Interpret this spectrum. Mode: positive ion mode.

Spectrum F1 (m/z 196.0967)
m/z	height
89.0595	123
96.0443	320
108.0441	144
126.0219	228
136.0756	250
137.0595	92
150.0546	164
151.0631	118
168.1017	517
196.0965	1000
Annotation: Tentative composition C10H14NO3+. (p = 0.79). RT 1.5 min.
Assigned peaks: 196.0965 C10H14NO3+ precursor; 168.1017 C9H14NO2+ (CO lost); 151.0631 C8H9NO2+•; 150.0546 C8H8NO2+ (C2H6O lost); 137.0595 C8H9O2+ (C2H5NO lost); 136.0756 C8H10NO+ (C2H4O2 lost); 108.0441 C6H6NO+ (C4H8O2 lost); 96.0443 C5H6NO+; 89.0595 C4H9O2+

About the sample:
Source: Mus musculus
MS platform: Q Exactive
Preparation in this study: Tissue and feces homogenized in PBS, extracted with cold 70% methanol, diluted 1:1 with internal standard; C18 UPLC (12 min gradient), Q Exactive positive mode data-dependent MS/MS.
Genotype: heterozygous Baat knockout
Material: feces
Extract: 70% methanol
Project: BAAT knockout mouse metabolome
Keywords: Mouse, bile acid, BAAT
Repository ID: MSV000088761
